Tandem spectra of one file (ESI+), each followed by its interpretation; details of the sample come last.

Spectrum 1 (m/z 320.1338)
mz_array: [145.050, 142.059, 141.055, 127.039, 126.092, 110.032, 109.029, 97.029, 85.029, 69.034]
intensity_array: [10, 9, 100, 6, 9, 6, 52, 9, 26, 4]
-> Likely formula C13H18O8 ([M+NH4]+, ion C13H22NO8+). Likely class: Organooxygen compounds. Elutes at 0.5 min.
Chance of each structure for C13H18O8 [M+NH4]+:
- Methoxybenzenediol + O-Hex, COc1cc(O)ccc1OC1OC(CO)C(O)C(O)C1O 26%
- COc1cc(O)cc(OC2OC(CO)C(O)C(O)C2O)c1 13%
- Tachioside, COc1cc(OC2OC(CO)C(O)C(O)C2O)ccc1O 12%
- COc1ccc(O)c(OC2OC(CO)C(O)C(O)C2O)c1 7%
- COc1c(O)cccc1OC1OC(CO)C(O)C(O)C1O 6%
- something else 36%
Assigned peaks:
- 69.034: C4H5O+
- 85.029: C4H5O2+
- 97.029: C5H5O2+
- 109.029: C6H5O2+
- 127.039: C6H7O3+ loss of C7H15NO5
- 141.055: C7H9O3+ loss of C6H13NO5
- 145.050: C6H9O4+ loss of C7H13NO4

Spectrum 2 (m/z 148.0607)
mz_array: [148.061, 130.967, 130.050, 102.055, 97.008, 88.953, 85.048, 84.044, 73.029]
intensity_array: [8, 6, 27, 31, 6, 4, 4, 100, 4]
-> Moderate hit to glutamic acid, NC(CCC(=O)O)C(=O)O; C5H9NO4 as [M+H]+. The formula is firmer than the structure. (Carboxylic acids and derivatives). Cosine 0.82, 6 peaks. Elutes at 0.4 min.
Assigned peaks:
- 84.044: C4H6NO+ loss of CH2O2 + H2O
- 102.055: C4H8NO2+ loss of CH2O2
- 130.050: C5H8NO3+ loss of H2O
- 148.061: precursor

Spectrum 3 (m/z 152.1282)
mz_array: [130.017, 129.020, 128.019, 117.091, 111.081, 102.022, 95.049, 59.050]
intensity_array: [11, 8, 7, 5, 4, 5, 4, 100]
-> Likely formula C6H14O3 ([M+NH4]+, ion C6H18NO3+). Likely class: Organooxygen compounds. Elutes at 0.6 min.
Chance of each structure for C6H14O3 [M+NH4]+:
- poly(propylene glycol) macromolecule, CC(O)COC(C)CO 11%
- 1,1'-oxydi-2-propanol, CC(O)COCC(C)O 7%
- something else 82%
Assigned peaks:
- 59.050: C3H7O+ loss of C3H11NO2
- 117.091: C6H13O2+ loss of H2O + NH3

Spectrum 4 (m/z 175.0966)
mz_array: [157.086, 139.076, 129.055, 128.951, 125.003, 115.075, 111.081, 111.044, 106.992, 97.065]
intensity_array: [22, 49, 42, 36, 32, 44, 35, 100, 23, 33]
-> Likely formula C8H14O4 ([M+H]+, ion C8H15O4+). Elutes at 0.5 min.
Assigned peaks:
- 97.065: C6H9O+ loss of C2H6O3
- 111.044: C6H7O2+ loss of C2H8O2
- 111.081: C7H11O+ loss of CH2O2 + H2O
- 115.075: C6H11O2+ loss of C2H4O2
- 129.055: C6H9O3+ loss of C2H6O
- 139.076: C8H11O2+ loss of 2 H2O
- 157.086: C8H13O3+ loss of H2O

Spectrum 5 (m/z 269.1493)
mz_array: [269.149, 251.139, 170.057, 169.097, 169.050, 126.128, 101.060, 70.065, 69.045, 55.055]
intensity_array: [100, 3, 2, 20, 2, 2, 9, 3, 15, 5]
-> Best ion formula, uncertain: C13H21N2O4+. Another ion of the same compound would help confirm this. Elutes at 0.5 min.
Assigned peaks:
- 55.055: C4H7+
- 69.045: C3H5N2+
- 70.065: C4H8N+ loss of C9H13NO4
- 101.060: C5H9O2+ loss of C8H12N2O2
- 126.128: C8H16N+ loss of C5H5NO4
- 169.050: C8H9O4+ loss of C5H12N2
- 169.097: C8H13N2O2+ loss of C5H8O2
- 170.057: C8H10O4+•
- 251.139: C13H19N2O3+ loss of H2O
- 269.149: precursor

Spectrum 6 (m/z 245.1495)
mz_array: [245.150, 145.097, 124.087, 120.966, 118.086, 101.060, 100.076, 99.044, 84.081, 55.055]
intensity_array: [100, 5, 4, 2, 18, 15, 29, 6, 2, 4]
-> Composition C11H21N2O4+; not identified further. Elutes at 0.5 min.
Assigned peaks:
- 55.055: C4H7+ loss of C7H14N2O4
- 84.081: C5H10N+ loss of C6H11NO4
- 99.044: C5H7O2+ loss of C6H14N2O2
- 100.076: C5H10NO+ loss of C6H11NO3
- 101.060: C5H9O2+ loss of C6H12N2O2
- 118.086: C5H12NO2+ loss of C6H9NO2
- 145.097: C6H13N2O2+ loss of C5H8O2
- 245.150: precursor

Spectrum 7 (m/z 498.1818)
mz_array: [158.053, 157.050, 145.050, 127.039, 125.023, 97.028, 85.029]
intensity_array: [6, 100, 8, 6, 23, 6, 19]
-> Likely formula C19H28O14 ([M+NH4]+, ion C19H32NO14+). Elutes at 0.4 min.
Chance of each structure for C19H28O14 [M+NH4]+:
- COc1cc(OC2OC(COC3OC(CO)C(O)C(O)C3O)C(O)C(O)C2O)cc(O)c1O (in silico) 9%
- COc1c(O)cc(OC2OC(COC3OC(CO)C(O)C(O)C3O)C(O)C(O)C2O)cc1O (in silico) 4%
- something else 87%
Assigned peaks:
- 85.029: C4H5O2+
- 97.028: C5H5O2+
- 125.023: C6H5O3+
- 127.039: C6H7O3+
- 145.050: C6H9O4+
- 157.050: C7H9O4+

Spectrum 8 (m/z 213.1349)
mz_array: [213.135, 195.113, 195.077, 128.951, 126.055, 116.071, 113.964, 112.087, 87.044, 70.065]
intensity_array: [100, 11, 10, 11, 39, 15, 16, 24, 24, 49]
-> Best ion formula, uncertain: C9H17N4O2+. Elutes at 0.4 min.
Assigned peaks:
- 70.065: C4H8N+ loss of C5H9N3O2
- 87.044: C4H7O2+ loss of C5H10N4
- 112.087: C5H10N3+ loss of C4H7NO2
- 116.071: C5H10NO2+ loss of C4H7N3
- 126.055: C6H8NO2+ loss of C3H9N3
- 213.135: precursor

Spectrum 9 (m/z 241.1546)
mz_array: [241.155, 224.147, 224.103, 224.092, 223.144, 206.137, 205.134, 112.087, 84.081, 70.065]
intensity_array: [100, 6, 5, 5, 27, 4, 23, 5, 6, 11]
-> Composition C12H21N2O3+; not identified further. Elutes at 0.4 min.
Assigned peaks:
- 70.065: C4H8N+ loss of C8H13NO3
- 84.081: C5H10N+ loss of C7H11NO3
- 205.134: C12H17N2O+ loss of 2 H2O
- 223.144: C12H19N2O2+ loss of H2O
- 241.155: precursor

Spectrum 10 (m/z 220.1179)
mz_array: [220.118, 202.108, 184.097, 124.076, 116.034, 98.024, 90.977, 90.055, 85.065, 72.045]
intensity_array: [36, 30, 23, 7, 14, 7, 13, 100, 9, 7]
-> Tentative: pantothenic acid (C9H17NO5, [M+H]+), N(CCC(=O)O)C(=O)C(O)C(C)(C)CO, or a close isomer. Compound class: Organic oxygen compounds > Organooxygen compounds. Elutes at 0.6 min.
Assigned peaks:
- 72.045: C3H6NO+ loss of C6H12O4
- 85.065: C5H9O+ loss of C4H9NO4
- 90.055: C3H8NO2+ loss of C6H10O3
- 98.024: C4H4NO2+ loss of C5H14O3
- 116.034: C4H6NO3+ loss of C5H12O2
- 124.076: C7H10NO+ loss of C2H8O4
- 184.097: C9H14NO3+ loss of 2 H2O
- 202.108: C9H16NO4+ loss of H2O
- 220.118: precursor

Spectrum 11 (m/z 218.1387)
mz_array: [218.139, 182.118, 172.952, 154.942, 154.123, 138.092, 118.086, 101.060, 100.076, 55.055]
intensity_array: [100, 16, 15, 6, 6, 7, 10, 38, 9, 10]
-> Composition C10H20NO4+; not identified further. Elutes at 0.4 min.
Assigned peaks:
- 55.055: C4H7+ loss of C6H13NO4
- 100.076: C5H10NO+ loss of C5H10O3
- 101.060: C5H9O2+ loss of C5H11NO2
- 118.086: C5H12NO2+ loss of C5H8O2
- 138.092: C8H12NO+ loss of C2H8O3
- 154.123: C9H16NO+ loss of CH2O2 + H2O
- 182.118: C10H16NO2+ loss of 2 H2O
- 218.139: precursor

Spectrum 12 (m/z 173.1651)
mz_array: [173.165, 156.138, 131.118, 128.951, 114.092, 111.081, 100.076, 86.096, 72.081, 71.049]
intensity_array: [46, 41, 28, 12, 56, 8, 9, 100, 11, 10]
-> Likely formula C9H20N2O ([M+H]+, ion C9H21N2O+). Likely class: Carboximidic acids and derivatives. Elutes at 0.5 min.
Assigned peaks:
- 71.049: C4H7O+ loss of C5H14N2
- 72.081: C4H10N+ loss of C5H11NO
- 86.096: C5H12N+ loss of C4H9NO
- 100.076: C5H10NO+ loss of C4H11N
- 114.092: C6H12NO+ loss of C3H9N
- 131.118: C6H15N2O+ loss of C3H6
- 156.138: C9H18NO+ loss of NH3
- 173.165: precursor

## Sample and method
Organism or sample type: Homo sapiens
Acquired on: Q Exactive
Study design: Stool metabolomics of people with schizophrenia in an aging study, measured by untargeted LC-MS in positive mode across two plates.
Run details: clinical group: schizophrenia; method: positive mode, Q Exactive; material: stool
Dataset: Schizophrenia and aging study
